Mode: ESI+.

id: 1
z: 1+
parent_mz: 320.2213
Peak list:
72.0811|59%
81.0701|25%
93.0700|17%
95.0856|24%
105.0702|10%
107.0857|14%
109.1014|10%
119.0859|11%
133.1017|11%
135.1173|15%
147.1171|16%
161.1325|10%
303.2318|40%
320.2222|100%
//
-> The ion is C19H30NO3+. Confidence 1.00. Eluted at 4.4 min.
Peak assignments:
- 72.0811 C4H10N+
- 81.0701 C6H9+
- 93.0700 C7H9+
- 95.0856 C7H11+
- 105.0702 C8H9+
- 107.0857 C8H11+
- 109.1014 C8H13+
- 119.0859 C9H11+
- 133.1017 C10H13+
- 135.1173 C10H15+
- 147.1171 C11H15+
- 161.1325 C12H17+
- 320.2222 precursor

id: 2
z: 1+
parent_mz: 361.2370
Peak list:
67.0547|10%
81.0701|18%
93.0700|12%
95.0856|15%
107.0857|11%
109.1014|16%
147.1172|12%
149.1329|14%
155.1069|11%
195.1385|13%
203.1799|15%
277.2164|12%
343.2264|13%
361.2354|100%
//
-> No confident match or formula. Eluted at 4.4 min.

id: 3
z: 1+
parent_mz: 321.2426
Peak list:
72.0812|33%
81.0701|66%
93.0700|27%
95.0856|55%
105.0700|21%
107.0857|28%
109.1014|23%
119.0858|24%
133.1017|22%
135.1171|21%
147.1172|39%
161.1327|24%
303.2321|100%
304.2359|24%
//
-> The ion is C20H33O3+. Confidence 1.00. Eluted at 4.4 min.
Peak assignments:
- 81.0701 C6H9+
- 93.0700 C7H9+
- 95.0856 C7H11+
- 105.0700 C8H9+
- 107.0857 C8H11+
- 109.1014 C8H13+
- 119.0858 C9H11+
- 133.1017 C10H13+
- 135.1171 C10H15+
- 147.1172 C11H15+
- 161.1327 C12H17+
- 303.2321 C20H31O2+ loss of H2O

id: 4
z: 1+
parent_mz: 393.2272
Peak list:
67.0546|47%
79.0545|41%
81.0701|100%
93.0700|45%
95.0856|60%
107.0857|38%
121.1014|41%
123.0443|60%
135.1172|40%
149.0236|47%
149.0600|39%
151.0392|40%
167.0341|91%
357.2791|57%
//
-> C22H33O6+; most likely C22H32O6 as [M+H]+. No structure assigned. Confidence 0.95. Eluted at 4.5 min.
Peak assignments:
- 67.0546 C5H7+
- 79.0545 C6H7+
- 81.0701 C6H9+
- 93.0700 C7H9+
- 95.0856 C7H11+
- 107.0857 C8H11+
- 121.1014 C9H13+
- 123.0443 C7H7O2+
- 135.1172 C10H15+
- 149.0236 C8H5O3+
- 149.0600 C9H9O2+
- 151.0392 C8H7O3+
- 167.0341 C8H7O4+

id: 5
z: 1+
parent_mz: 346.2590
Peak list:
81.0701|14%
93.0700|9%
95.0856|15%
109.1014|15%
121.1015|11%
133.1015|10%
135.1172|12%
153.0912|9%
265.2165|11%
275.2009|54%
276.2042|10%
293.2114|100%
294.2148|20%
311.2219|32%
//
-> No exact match. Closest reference: alprostadil, CCCCCC(O)C=CC1C(O)CC(=O)C1CCCCCCC(=O)O ([M+NH4]+ 372.2744), shifted by -26.0157 (-C2H2). Likely C18H32O5, observed as [M+NH4]+. The scaffold is a hypothesis. Eluted at 4.5 min.
Peak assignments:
- 81.0701 C6H9+
- 93.0700 C7H9+
- 95.0856 C7H11+
- 109.1014 C8H13+
- 121.1015 C9H13+
- 133.1015 C10H13+
- 135.1172 C10H15+
- 265.2165 C17H29O2+ loss of CH7NO3
- 275.2009 C18H27O2+ loss of H9NO3
- 293.2114 C18H29O3+ loss of 2 H2O + NH3
- 311.2219 C18H31O4+ loss of H2O + NH3

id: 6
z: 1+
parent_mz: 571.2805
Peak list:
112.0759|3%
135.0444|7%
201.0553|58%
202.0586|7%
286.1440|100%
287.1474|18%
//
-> The ion is C34H39N2O6+. Class: Benzodioxoles. Confidence 1.00. Eluted at 4.6 min.
Peak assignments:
- 135.0444 C8H7O2+
- 201.0553 C12H9O3+
- 286.1440 C17H20NO3+

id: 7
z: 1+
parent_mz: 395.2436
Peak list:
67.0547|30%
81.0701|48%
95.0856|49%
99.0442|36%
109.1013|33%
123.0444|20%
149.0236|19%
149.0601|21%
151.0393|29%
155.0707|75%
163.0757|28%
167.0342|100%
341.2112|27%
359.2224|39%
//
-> C22H35O6+; most likely C22H34O6 as [M+H]+. No structure assigned. Confidence 0.96. Eluted at 4.6 min.
Peak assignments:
- 67.0547 C5H7+
- 81.0701 C6H9+
- 95.0856 C7H11+
- 99.0442 C5H7O2+
- 109.1013 C8H13+
- 123.0444 C7H7O2+
- 149.0236 C8H5O3+
- 149.0601 C9H9O2+
- 151.0393 C8H7O3+
- 155.0707 C8H11O3+
- 163.0757 C10H11O2+
- 167.0342 C8H7O4+
- 341.2112 C22H29O3+ loss of 3 H2O
- 359.2224 C22H31O4+ loss of 2 H2O

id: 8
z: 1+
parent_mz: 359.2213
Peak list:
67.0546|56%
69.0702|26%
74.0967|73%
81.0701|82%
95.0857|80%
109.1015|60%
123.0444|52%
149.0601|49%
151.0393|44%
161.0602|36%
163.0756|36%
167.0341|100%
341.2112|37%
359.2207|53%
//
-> The ion is C22H31O4+. Confidence 0.97. May be an in-source fragment of scan 7. Eluted at 4.7 min.
Peak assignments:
- 67.0546 C5H7+
- 69.0702 C5H9+
- 81.0701 C6H9+
- 95.0857 C7H11+
- 109.1015 C8H13+
- 123.0444 C7H7O2+
- 149.0601 C9H9O2+
- 151.0393 C8H7O3+
- 161.0602 C10H9O2+
- 163.0756 C10H11O2+
- 167.0341 C8H7O4+
- 341.2112 C22H29O3+ loss of H2O
- 359.2207 precursor

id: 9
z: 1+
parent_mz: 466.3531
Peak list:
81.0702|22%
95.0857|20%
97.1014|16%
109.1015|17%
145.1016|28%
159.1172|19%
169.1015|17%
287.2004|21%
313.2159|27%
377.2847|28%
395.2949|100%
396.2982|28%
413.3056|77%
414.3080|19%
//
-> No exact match. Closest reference: trihydroxycholestanoic acid, CC(CCCC(C)C1CCC2C3C(O)CC4CC(O)CCC4(C)C3CC(O)C12C)C(=O)O ([M+NH4]+ 468.3684), shifted by -2.0157 (-H2). So [M+NH4]+ of C27H44O5. The link is tentative. Eluted at 4.7 min.
Peak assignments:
- 81.0702 C6H9+
- 95.0857 C7H11+
- 97.1014 C7H13+
- 109.1015 C8H13+
- 145.1016 C11H13+
- 159.1172 C12H15+
- 169.1015 C13H13+
- 377.2847 C27H37O+ loss of H11NO4
- 395.2949 C27H39O2+ loss of H9NO3
- 413.3056 C27H41O3+ loss of 2 H2O + NH3

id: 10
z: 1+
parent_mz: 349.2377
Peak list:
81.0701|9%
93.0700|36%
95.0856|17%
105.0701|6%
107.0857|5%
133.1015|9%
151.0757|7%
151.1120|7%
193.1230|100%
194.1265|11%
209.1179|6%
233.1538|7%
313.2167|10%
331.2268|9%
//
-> C21H33O4+; most likely C21H32O4 as [M+H]+. No structure assigned. Confidence 0.94. Eluted at 4.8 min.
Peak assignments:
- 81.0701 C6H9+
- 93.0700 C7H9+
- 95.0856 C7H11+
- 105.0701 C8H9+
- 107.0857 C8H11+
- 133.1015 C10H13+
- 151.0757 C9H11O2+
- 151.1120 C10H15O+
- 193.1230 C12H17O2+
- 209.1179 C12H17O3+
- 233.1538 C15H21O2+
- 313.2167 C21H29O2+ loss of 2 H2O
- 331.2268 C21H31O3+ loss of H2O
Chance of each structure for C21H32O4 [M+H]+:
- Cannabiripsol, CCCCCc1cc(O)c2c(c1)OC(C)(C)C1CCC(C)(O)C(O)C21 11%
- CCCCCc1cc(O)c(C2C=C(C)C(O)CC2C(C)(C)O)c(O)c1 5%
- C=C(CCO)C1CCC(O)CC1c1c(O)cc(CCCCC)cc1O 4%
- something else 80%

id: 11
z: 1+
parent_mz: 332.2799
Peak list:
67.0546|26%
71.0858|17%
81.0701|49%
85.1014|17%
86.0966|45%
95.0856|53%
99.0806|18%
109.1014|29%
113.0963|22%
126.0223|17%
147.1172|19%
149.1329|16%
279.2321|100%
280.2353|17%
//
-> The ion is C18H38NO4+. Confidence 1.00. Eluted at 4.8 min.
Peak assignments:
- 67.0546 C5H7+
- 71.0858 C5H11+
- 81.0701 C6H9+
- 85.1014 C6H13+
- 95.0856 C7H11+
- 99.0806 C6H11O+
- 109.1014 C8H13+
- 113.0963 C7H13O+
- 147.1172 C11H15+
- 149.1329 C11H17+
- 279.2321 C18H31O2+ loss of 2 H2O + NH3

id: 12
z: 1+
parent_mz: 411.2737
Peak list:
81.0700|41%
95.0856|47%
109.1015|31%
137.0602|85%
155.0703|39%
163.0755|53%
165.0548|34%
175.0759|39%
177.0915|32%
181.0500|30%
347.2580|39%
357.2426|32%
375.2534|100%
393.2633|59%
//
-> The ion is C23H39O6+. Class: Fatty Acyls. Confidence 1.00. Eluted at 4.8 min.
Peak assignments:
- 81.0700 C6H9+
- 95.0856 C7H11+
- 109.1015 C8H13+
- 137.0602 C8H9O2+
- 155.0703 C8H11O3+
- 163.0755 C10H11O2+
- 165.0548 C9H9O3+
- 175.0759 C11H11O2+
- 177.0915 C11H13O2+
- 181.0500 C9H9O4+
- 347.2580 C22H35O3+ loss of CH2O2 + H2O
- 357.2426 C23H33O3+ loss of 3 H2O
- 375.2534 C23H35O4+ loss of 2 H2O
- 393.2633 C23H37O5+ loss of H2O

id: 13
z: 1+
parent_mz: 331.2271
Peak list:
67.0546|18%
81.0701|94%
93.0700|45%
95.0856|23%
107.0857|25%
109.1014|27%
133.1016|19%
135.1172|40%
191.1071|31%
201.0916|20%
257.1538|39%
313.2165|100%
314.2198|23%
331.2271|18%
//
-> C21H31O3+; most likely C21H30O3 as [M+H]+. No structure assigned. Confidence 0.77. Eluted at 4.9 min.
Peak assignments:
- 67.0546 C5H7+
- 81.0701 C6H9+
- 93.0700 C7H9+
- 95.0856 C7H11+
- 107.0857 C8H11+
- 109.1014 C8H13+
- 133.1016 C10H13+
- 135.1172 C10H15+
- 191.1071 C12H15O2+
- 201.0916 C13H13O2+
- 257.1538 C17H21O2+ loss of C4H10O
- 313.2165 C21H29O2+ loss of H2O
- 331.2271 precursor
Chance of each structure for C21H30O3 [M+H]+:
- CC1=CCC2C(C1)c1c(O)cc(CCCC(C)O)cc1OC2(C)C 5%
- 3'-Hydroxy-THC, CCC(O)CCc1cc(O)c2c(c1)OC(C)(C)C1CCC(C)=CC21 4%
- CCCC(O)Cc1cc(O)c2c(c1)OC(C)(C)C1CC=C(C)CC21 4%
- 2''-hydroxycannabidiol, C=C(C)C1CCC(C)=CC1c1c(O)cc(CC(O)CCC)cc1O 3%
- 4''-hydroxycannabidiol, C=C(C)C1CCC(C)=CC1c1c(O)cc(CCCC(C)O)cc1O 3%
- something else 81%

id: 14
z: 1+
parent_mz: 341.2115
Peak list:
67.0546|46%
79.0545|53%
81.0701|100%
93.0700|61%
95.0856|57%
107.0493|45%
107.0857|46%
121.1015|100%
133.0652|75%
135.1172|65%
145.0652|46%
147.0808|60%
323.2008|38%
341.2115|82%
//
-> The ion is C22H29O3+. Confidence 0.99. Eluted at 4.9 min.
Peak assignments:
- 67.0546 C5H7+
- 79.0545 C6H7+
- 81.0701 C6H9+
- 93.0700 C7H9+
- 95.0856 C7H11+
- 107.0493 C7H7O+
- 107.0857 C8H11+
- 121.1015 C9H13+
- 133.0652 C9H9O+
- 135.1172 C10H15+
- 145.0652 C10H9O+
- 147.0808 C10H11O+
- 323.2008 C22H27O2+ loss of H2O
- 341.2115 precursor

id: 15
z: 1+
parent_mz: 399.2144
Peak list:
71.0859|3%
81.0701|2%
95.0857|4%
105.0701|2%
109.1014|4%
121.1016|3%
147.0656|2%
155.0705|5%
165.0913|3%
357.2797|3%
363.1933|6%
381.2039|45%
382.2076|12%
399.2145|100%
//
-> C22H32NaO5+; most likely C22H32O5 as [M+Na]+. No structure assigned. Confidence 0.94. Eluted at 4.9 min.
Peak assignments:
- 71.0859 C5H11+
- 81.0701 C6H9+
- 95.0857 C7H11+
- 105.0701 C8H9+
- 109.1014 C8H13+
- 121.1016 C9H13+
- 147.0656 C6H11O4+
- 155.0705 C8H11O3+
- 165.0913 C10H13O2+
- 381.2039 C22H30NaO4+ loss of H2O
- 399.2145 precursor
Chance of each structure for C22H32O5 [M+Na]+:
- 4-D4t-NeuroP, CCC=CCC=CCC=CCC1C(=O)CC(O)C1C=CC(O)CCC(=O)O 6%
- CCCCCc1cc2c(c(O)c1C(=O)O)C1CC(C)(O)CCC1C(C)(C)O2 5%
- something else 89%

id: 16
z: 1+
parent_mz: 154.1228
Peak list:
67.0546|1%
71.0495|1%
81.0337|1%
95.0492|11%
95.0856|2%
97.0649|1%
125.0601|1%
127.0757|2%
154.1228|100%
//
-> The ion is C9H16NO+. Confidence 1.00. Eluted at 4.9 min.
Peak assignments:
- 67.0546 C5H7+ loss of C4H9NO
- 71.0495 C4H7O+ loss of C5H9N
- 81.0337 C5H5O+ loss of C4H11N
- 95.0492 C6H7O+ loss of C3H9N
- 95.0856 C7H11+ loss of C2H5NO
- 97.0649 C6H9O+ loss of C3H7N
- 154.1228 precursor

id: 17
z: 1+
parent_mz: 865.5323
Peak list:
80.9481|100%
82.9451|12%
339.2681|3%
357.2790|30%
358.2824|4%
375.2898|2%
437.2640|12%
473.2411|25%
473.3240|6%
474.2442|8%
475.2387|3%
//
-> Not annotated. Eluted at 4.9 min.

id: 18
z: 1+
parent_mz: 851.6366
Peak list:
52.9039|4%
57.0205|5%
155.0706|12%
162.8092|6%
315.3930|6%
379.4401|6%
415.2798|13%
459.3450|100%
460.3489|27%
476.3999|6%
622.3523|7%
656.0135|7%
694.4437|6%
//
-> Unassigned. Eluted at 5.0 min.

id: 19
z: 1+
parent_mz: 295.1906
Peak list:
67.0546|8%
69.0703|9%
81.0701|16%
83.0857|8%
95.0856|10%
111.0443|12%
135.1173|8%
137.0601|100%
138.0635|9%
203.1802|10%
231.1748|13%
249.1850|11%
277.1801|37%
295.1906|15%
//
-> The ion is C17H27O4+. Confidence 0.99. Eluted at 5.0 min.
Peak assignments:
- 67.0546 C5H7+
- 69.0703 C5H9+
- 81.0701 C6H9+
- 83.0857 C6H11+
- 95.0856 C7H11+
- 111.0443 C6H7O2+
- 135.1173 C10H15+
- 137.0601 C8H9O2+
- 203.1802 C15H23+ loss of C2H4O4
- 231.1748 C16H23O+ loss of CH2O2 + H2O
- 249.1850 C16H25O2+ loss of CH2O2
- 277.1801 C17H25O3+ loss of H2O
- 295.1906 precursor

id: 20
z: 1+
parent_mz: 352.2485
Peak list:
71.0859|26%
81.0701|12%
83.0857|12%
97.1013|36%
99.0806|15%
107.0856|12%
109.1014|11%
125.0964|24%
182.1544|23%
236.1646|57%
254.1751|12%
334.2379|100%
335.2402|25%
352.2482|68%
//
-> The ion is C20H34NO4+. Class: Fatty Acyls. Confidence 0.99. Eluted at 5.0 min.
Peak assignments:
- 71.0859 C5H11+
- 81.0701 C6H9+
- 83.0857 C6H11+
- 97.1013 C7H13+
- 99.0806 C6H11O+
- 107.0856 C8H11+
- 109.1014 C8H13+
- 125.0964 C8H13O+
- 182.1544 C11H20NO+
- 236.1646 C14H22NO2+
- 254.1751 C14H24NO3+ loss of C6H10O
- 334.2379 C20H32NO3+ loss of H2O
- 352.2482 precursor

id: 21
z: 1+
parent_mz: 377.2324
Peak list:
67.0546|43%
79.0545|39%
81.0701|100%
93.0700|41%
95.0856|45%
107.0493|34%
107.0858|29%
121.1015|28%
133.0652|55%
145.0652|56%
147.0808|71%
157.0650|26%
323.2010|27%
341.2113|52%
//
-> The ion is C22H33O5+. Confidence 1.00. Eluted at 5.0 min.
Peak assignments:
- 67.0546 C5H7+
- 79.0545 C6H7+
- 81.0701 C6H9+
- 93.0700 C7H9+
- 95.0856 C7H11+
- 107.0493 C7H7O+
- 107.0858 C8H11+
- 121.1015 C9H13+
- 133.0652 C9H9O+
- 145.0652 C10H9O+
- 147.0808 C10H11O+
- 157.0650 C11H9O+
- 323.2010 C22H27O2+ loss of 3 H2O
- 341.2113 C22H29O3+ loss of 2 H2O

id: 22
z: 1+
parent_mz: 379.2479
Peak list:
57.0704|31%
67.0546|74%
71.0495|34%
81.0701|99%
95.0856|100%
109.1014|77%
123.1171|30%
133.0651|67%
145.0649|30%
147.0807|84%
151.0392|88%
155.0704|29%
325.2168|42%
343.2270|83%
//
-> C22H35O5+; most likely C22H34O5 as [M+H]+. No structure assigned. Confidence 0.93. Eluted at 5.1 min.
Peak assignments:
- 57.0704 C4H9+
- 67.0546 C5H7+
- 71.0495 C4H7O+
- 81.0701 C6H9+
- 95.0856 C7H11+
- 109.1014 C8H13+
- 123.1171 C9H15+
- 133.0651 C9H9O+
- 145.0649 C10H9O+
- 147.0807 C10H11O+
- 151.0392 C8H7O3+
- 155.0704 C8H11O3+
- 325.2168 C22H29O2+ loss of 3 H2O
- 343.2270 C22H31O3+ loss of 2 H2O

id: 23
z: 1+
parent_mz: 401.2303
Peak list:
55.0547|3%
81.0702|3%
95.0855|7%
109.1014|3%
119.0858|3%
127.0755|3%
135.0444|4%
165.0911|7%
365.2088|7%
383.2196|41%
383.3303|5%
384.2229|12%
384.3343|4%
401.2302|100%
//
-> C22H34NaO5+; most likely C22H34O5 as [M+Na]+. No structure assigned. Confidence 0.96. Eluted at 5.1 min.
Peak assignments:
- 55.0547 C4H7+
- 81.0702 C6H9+
- 95.0855 C7H11+
- 109.1014 C8H13+
- 119.0858 C9H11+
- 127.0755 C7H11O2+
- 135.0444 C8H7O2+
- 165.0911 C10H13O2+
- 383.2196 C22H32NaO4+ loss of H2O
- 401.2302 precursor

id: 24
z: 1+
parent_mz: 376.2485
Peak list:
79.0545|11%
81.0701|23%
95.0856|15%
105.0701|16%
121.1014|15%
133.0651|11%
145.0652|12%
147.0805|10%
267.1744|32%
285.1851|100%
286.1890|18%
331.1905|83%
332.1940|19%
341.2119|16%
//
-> The ion is C22H34NO4+. Confidence 1.00. Eluted at 5.1 min.
Peak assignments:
- 79.0545 C6H7+
- 81.0701 C6H9+
- 95.0856 C7H11+
- 105.0701 C8H9+
- 121.1014 C9H13+
- 133.0651 C9H9O+
- 145.0652 C10H9O+
- 147.0805 C10H11O+
- 267.1744 C19H23O+
- 285.1851 C19H25O2+ loss of C3H9NO2
- 331.1905 C20H27O4+ loss of C2H7N
- 341.2119 C22H29O3+ loss of H2O + NH3

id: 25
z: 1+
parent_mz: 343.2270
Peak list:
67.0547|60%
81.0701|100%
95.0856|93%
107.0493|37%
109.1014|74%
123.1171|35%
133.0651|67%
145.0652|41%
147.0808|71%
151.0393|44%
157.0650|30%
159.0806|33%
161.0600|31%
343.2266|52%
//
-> The ion is C22H31O3+. Confidence 1.00. Possibly an in-source product of scan 22. Eluted at 5.1 min.
Peak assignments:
- 67.0547 C5H7+
- 81.0701 C6H9+
- 95.0856 C7H11+
- 107.0493 C7H7O+
- 109.1014 C8H13+
- 123.1171 C9H15+
- 133.0651 C9H9O+
- 145.0652 C10H9O+
- 147.0808 C10H11O+
- 151.0393 C8H7O3+
- 157.0650 C11H9O+
- 159.0806 C11H11O+
- 161.0600 C10H9O2+
- 343.2266 precursor

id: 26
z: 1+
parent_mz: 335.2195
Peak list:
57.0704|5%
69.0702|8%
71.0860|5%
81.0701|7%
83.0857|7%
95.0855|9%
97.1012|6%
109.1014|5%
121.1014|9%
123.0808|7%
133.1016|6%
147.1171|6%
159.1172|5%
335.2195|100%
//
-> The ion is C18H32NaO4+. Another ion of the same compound would help confirm this. Confidence 0.97. Eluted at 5.2 min.
Peak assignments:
- 57.0704 C4H9+
- 69.0702 C5H9+
- 71.0860 C5H11+
- 81.0701 C6H9+
- 83.0857 C6H11+
- 95.0855 C7H11+
- 97.1012 C7H13+
- 109.1014 C8H13+
- 121.1014 C9H13+
- 123.0808 C8H11O+
- 133.1016 C10H13+
- 147.1171 C11H15+
- 159.1172 C12H15+
- 335.2195 precursor

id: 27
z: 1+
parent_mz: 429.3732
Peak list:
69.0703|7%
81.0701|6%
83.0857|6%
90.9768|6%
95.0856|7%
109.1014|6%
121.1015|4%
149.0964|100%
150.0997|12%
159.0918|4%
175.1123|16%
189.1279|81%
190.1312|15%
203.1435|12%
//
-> The ion is C29H49O2+. Class: Prenol lipids. Confidence 1.00. Eluted at 5.2 min.
Peak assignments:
- 69.0703 C5H9+
- 81.0701 C6H9+
- 83.0857 C6H11+
- 95.0856 C7H11+
- 109.1014 C8H13+
- 121.1015 C9H13+
- 149.0964 C10H13O+
- 175.1123 C12H15O+
- 189.1279 C13H17O+
- 203.1435 C14H19O+

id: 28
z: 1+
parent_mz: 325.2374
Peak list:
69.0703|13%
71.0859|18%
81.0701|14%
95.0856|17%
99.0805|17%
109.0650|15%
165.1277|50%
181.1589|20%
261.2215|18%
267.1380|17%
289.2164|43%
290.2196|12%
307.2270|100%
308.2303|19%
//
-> C19H33O4+; most likely C19H32O4 as [M+H]+. No structure assigned. Confidence 0.93. Eluted at 5.3 min.
Peak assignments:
- 69.0703 C5H9+
- 71.0859 C5H11+
- 81.0701 C6H9+
- 95.0856 C7H11+
- 99.0805 C6H11O+
- 109.0650 C7H9O+
- 165.1277 C11H17O+
- 181.1589 C12H21O+
- 261.2215 C18H29O+ loss of CH2O2 + H2O
- 289.2164 C19H29O2+ loss of 2 H2O
- 307.2270 C19H31O3+ loss of H2O

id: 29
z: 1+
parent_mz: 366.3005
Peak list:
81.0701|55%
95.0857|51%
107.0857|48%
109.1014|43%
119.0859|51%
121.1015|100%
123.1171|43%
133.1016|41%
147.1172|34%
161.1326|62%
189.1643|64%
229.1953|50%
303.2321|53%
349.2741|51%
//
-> The ion is C22H40NO3+. Confidence 0.99. Eluted at 5.4 min.
Peak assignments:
- 81.0701 C6H9+
- 95.0857 C7H11+
- 107.0857 C8H11+
- 109.1014 C8H13+
- 119.0859 C9H11+
- 121.1015 C9H13+
- 123.1171 C9H15+
- 133.1016 C10H13+
- 147.1172 C11H15+
- 161.1326 C12H17+
- 189.1643 C14H21+
- 303.2321 C20H31O2+ loss of C2H9NO
- 349.2741 C22H37O3+ loss of NH3

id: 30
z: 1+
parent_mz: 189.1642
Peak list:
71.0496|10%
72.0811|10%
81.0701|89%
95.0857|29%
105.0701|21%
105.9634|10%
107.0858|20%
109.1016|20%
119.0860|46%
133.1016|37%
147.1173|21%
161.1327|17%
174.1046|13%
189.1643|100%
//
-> The ion is C14H21+. Confidence 1.00. Eluted at 5.4 min.
Peak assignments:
- 81.0701 C6H9+
- 95.0857 C7H11+ loss of C7H10
- 105.0701 C8H9+ loss of C6H12
- 107.0858 C8H11+ loss of C6H10
- 109.1016 C8H13+ loss of C6H8
- 119.0860 C9H11+ loss of C5H10
- 133.1016 C10H13+ loss of C4H8
- 147.1173 C11H15+ loss of C3H6
- 161.1327 C12H17+ loss of C2H4
- 189.1643 precursor

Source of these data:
Organism: Homo sapiens
MS platform: Q Exactive
Preparation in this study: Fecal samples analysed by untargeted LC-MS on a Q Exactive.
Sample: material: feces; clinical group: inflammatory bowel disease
Data set: IBD Stool Samples Metabolomics
Repository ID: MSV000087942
